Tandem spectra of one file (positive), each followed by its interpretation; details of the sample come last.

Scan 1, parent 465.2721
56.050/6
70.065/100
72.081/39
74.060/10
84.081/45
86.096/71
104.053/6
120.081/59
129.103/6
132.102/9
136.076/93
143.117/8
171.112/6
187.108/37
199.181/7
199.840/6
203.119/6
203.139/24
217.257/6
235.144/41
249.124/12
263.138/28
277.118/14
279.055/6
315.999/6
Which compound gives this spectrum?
Ion C23H37N4O6+, likely [M+H]+ of C23H36N4O6; structure open. Retention time: 4.0 min.

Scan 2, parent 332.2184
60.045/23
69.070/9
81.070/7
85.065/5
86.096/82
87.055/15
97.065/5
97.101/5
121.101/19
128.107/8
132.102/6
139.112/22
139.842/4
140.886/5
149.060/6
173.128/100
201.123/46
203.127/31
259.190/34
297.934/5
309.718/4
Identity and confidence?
Ion C15H30N3O5+, likely [M+H]+ of C15H29N3O5; structure open. Retention time: 4.1 min.

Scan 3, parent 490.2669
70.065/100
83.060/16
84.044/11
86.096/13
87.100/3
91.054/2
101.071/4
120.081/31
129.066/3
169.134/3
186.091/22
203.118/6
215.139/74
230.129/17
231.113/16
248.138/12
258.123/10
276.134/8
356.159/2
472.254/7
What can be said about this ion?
Ion C24H36N5O6+, likely [M+H]+ of C24H35N5O6; structure open. Class: Polypeptides. Retention time: 4.1 min.
Chance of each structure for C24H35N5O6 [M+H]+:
CC(C)C(NC(=O)C1CCCN1C(=O)C(Cc1ccccc1)NC(=O)C(N)CCC(N)=O)C(=O)O (in silico) (22%)
none of these (78%)

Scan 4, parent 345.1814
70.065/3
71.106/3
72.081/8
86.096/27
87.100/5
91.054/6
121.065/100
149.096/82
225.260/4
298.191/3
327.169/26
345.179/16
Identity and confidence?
C19H24N2O4, seen as [M+H]+; assigned to Formoterol, COc1ccc(CC(C)NCC(O)c2ccc(O)c(NC=O)c2)cc1. Class: Benzene and substituted derivatives. Retention time: 4.1 min.
Chance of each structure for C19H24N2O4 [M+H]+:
Formoterol, COc1ccc(CC(C)NCC(O)c2ccc(O)c(NC=O)c2)cc1 (96%)
none of these (4%)

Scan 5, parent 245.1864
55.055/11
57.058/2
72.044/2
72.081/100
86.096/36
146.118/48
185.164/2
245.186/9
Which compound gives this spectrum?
Ion C12H25N2O3+, likely [M+H]+ of C12H24N2O3; structure open. Class: Carboxylic acids and derivatives. Retention time: 4.1 min.

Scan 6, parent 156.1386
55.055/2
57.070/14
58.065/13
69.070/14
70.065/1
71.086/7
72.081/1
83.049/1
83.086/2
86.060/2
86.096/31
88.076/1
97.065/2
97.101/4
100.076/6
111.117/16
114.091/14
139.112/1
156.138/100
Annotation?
Composition C9H18NO+; not identified further. Retention time: 4.1 min.

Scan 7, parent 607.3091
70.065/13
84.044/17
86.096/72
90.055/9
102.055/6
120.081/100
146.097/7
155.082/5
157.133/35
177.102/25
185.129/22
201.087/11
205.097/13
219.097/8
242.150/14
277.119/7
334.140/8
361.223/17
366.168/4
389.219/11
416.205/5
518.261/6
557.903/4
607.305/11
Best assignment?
Ion C28H43N6O9+, likely [M+H]+ of C28H42N6O9; structure open. Class: Polypeptides. Retention time: 4.1 min.

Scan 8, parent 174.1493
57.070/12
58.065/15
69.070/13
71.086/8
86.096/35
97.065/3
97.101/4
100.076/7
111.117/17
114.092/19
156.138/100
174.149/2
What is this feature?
Ion C9H20NO2+, likely [M+H]+ of C9H19NO2; structure open. Retention time: 4.1 min.

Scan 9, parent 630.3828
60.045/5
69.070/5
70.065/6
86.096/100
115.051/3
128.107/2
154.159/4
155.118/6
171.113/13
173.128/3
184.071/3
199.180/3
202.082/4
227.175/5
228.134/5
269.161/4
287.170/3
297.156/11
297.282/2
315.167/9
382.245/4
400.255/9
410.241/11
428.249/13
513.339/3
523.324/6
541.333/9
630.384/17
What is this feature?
Ion C28H52N7O9+, likely [M+H]+ of C28H51N7O9; structure open. Class: Polypeptides. Retention time: 4.2 min.

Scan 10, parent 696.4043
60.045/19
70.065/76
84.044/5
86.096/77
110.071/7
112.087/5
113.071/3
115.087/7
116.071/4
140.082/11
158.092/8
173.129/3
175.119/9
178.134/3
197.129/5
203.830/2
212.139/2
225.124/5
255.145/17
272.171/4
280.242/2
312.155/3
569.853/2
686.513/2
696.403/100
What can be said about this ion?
Composition C31H54N9O9+; not identified further. Class: Polypeptides. Retention time: 4.2 min.

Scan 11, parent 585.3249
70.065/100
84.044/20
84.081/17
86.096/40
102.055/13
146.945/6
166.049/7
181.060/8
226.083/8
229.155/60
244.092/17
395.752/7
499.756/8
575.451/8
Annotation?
Ion C26H45N6O9+, likely [M+H]+ of C26H44N6O9; structure open. Class: Polypeptides. Retention time: 4.2 min.

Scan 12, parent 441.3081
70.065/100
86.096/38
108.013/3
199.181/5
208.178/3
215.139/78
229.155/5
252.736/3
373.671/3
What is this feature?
Ion C22H41N4O5+, likely [M+H]+ of C22H40N4O5; structure open. Class: Polypeptides. Retention time: 4.2 min.
Chance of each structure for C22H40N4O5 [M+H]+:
CCC(C)C(NC(=O)C(N)CC(C)C)C(=O)N1CCCC1C(=O)NC(C(=O)O)C(C)C (in silico) (4%)
CC(C)CC(N)C(=O)NC(CC(C)C)C(=O)N1CCCC1C(=O)NC(C(=O)O)C(C)C (in silico) (3%)
CCC(C)C(N)C(=O)NC(C(=O)N1CCCC1C(=O)NC(C(=O)O)C(C)C)C(C)CC (in silico) (3%)
none of these (90%)

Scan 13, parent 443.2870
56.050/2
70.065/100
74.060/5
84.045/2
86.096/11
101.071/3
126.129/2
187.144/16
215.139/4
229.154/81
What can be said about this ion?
Ion C21H39N4O6+, likely [M+H]+ of C21H38N4O6; structure open. Retention time: 4.3 min.

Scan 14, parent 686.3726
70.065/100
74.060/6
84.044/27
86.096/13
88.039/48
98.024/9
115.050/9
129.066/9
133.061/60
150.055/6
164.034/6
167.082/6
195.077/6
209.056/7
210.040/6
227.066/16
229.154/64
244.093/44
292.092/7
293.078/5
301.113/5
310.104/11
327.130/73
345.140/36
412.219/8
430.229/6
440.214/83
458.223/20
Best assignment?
Ion C30H52N7O11+, likely [M+H]+ of C30H51N7O11; structure open. Retention time: 4.3 min.

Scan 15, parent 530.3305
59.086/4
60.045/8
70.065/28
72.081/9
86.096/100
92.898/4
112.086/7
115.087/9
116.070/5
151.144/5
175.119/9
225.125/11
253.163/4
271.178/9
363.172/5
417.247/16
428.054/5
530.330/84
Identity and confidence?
Ion C23H44N7O7+, likely [M+H]+ of C23H43N7O7; structure open. Retention time: 4.3 min.

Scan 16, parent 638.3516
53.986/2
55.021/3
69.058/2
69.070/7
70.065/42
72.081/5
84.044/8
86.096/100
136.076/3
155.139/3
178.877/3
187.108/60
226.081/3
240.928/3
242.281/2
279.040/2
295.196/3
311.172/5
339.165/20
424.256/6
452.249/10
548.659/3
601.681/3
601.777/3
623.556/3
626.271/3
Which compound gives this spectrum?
Ion C29H48N7O9+, likely [M+H]+ of C29H47N7O9; structure open. Class: Polypeptides. Retention time: 4.4 min.
Chance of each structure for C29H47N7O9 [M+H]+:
CCC(C)C(NC(=O)C(CC(N)=O)NC(=O)C1CCC(=O)N1)C(=O)NC(C(=O)N1CCCC1C(=O)NC(C)C(=O)O)C(C)CC (in silico) (17%)
none of these (83%)

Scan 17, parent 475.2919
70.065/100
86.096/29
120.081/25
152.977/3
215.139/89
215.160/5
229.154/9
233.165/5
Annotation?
Composition C25H39N4O5+; not identified further. Class: Polypeptides. Retention time: 4.4 min.

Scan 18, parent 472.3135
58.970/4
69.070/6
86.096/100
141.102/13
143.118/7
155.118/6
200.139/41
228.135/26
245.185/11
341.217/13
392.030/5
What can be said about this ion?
Ion C22H42N5O6+, likely [M+H]+ of C22H41N5O6; structure open. Retention time: 4.4 min.

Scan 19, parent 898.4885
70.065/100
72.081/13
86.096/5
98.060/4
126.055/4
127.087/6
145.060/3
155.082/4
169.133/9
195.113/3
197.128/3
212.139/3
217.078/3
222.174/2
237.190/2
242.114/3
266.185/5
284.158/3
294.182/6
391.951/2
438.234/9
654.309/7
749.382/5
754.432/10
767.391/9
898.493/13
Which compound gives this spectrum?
Ion C40H68N9O14+, likely [M+H]+ of C40H67N9O14; structure open. Class: Polypeptides. Retention time: 4.5 min.

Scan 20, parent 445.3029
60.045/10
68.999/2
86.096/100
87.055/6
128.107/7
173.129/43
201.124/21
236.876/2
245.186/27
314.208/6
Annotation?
Ion C21H41N4O6+, likely [M+H]+ of C21H40N4O6; structure open. Retention time: 4.5 min.

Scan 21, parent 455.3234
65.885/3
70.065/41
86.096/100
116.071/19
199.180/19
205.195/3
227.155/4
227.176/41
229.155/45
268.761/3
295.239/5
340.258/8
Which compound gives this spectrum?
Ion C23H43N4O5+, likely [M+H]+ of C23H42N4O5; structure open. Class: Polypeptides. Retention time: 4.6 min.

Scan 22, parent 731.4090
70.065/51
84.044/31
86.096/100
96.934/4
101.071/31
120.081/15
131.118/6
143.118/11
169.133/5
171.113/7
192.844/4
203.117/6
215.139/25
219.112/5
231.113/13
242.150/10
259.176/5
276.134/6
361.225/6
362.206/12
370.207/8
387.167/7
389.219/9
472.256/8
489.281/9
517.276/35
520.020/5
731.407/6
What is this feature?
Ion C35H55N8O9+, likely [M+H]+ of C35H54N8O9; structure open. Class: Polypeptides. Retention time: 4.6 min.

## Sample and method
Sample origin: Homo sapiens
Instrument: Q Exactive
Sample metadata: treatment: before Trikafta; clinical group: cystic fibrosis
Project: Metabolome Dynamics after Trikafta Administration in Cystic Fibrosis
Keywords: Cystic fibrosis, TRIKAFTA
